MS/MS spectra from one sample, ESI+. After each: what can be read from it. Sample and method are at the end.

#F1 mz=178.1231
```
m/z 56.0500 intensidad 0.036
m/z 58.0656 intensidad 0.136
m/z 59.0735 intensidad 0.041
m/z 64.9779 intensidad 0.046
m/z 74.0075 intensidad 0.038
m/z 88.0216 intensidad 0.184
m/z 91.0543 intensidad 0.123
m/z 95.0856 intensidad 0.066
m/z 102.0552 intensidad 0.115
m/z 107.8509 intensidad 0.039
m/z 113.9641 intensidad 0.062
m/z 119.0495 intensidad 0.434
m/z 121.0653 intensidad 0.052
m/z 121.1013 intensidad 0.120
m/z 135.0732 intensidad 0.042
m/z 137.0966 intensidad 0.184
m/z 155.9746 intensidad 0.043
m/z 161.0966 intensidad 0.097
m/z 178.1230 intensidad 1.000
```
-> The ion is C11H16NO+. Elutes at 341 s.
Fragment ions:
  178.1230 C11H16NO+ (precursor)
  161.0966 C11H13O+
  137.0966 C9H13O+
  121.1013 C9H13+
  121.0653 C8H9O+
  119.0495 C8H7O+
  95.0856 C7H11+
  91.0543 C7H7+
  58.0656 C3H8N+
  56.0500 C3H6N+

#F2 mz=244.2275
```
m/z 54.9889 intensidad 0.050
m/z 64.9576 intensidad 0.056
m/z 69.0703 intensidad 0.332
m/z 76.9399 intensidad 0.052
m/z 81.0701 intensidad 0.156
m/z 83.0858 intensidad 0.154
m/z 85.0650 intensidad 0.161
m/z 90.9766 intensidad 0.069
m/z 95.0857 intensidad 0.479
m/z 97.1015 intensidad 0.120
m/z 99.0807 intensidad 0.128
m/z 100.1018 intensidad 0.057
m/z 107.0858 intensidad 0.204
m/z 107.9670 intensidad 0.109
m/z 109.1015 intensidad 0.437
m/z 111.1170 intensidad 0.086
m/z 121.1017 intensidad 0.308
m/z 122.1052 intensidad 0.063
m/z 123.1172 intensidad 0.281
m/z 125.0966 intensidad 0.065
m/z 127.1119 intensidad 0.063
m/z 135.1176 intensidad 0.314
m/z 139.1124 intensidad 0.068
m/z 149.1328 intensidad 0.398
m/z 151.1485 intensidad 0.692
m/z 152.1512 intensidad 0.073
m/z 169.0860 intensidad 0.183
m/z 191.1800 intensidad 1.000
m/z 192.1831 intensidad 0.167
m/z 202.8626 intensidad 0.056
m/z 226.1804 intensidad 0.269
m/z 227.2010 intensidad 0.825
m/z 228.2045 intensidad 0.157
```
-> The ion is C14H30NO2+. Elutes at 358 s.
Fragment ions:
  227.2010 C14H27O2+
  191.1800 C14H23+
  151.1485 C11H19+
  149.1328 C11H17+
  127.1119 C8H15O+
  125.0966 C8H13O+
  123.1172 C9H15+
  121.1017 C9H13+
  111.1170 C8H15+
  109.1015 C8H13+
  107.0858 C8H11+
  99.0807 C6H11O+
  97.1015 C7H13+
  95.0857 C7H11+
  85.0650 C5H9O+
  83.0858 C6H11+
  81.0701 C6H9+
  69.0703 C5H9+

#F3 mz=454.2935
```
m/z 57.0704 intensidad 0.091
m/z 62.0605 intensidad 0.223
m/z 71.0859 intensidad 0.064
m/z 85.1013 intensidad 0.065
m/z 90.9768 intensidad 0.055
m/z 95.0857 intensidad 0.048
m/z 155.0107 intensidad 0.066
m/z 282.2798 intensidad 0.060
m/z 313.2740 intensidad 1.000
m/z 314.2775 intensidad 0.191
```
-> Fragments are those of a lysophosphatidylethanolamine. Mass fits LPE 16:0, C21H44NO7P, as [M+H]+. Elutes at 365 s.
Fragment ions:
  313.2740 C19H37O3+
  282.2798 C18H36NO+
  155.0107 C3H8O5P+
  95.0857 C7H11+
  85.1013 C6H13+
  71.0859 C5H11+
  62.0605 C2H8NO+
  57.0704 C4H9+

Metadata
Source: Rattus norvegicus
Mass spectrometer: Q Exactive
This injection: sex: female; time: baseline
Project: Nicotine Feeding Response Metabolomics
Tags: nicotine, untargetted metabolomics
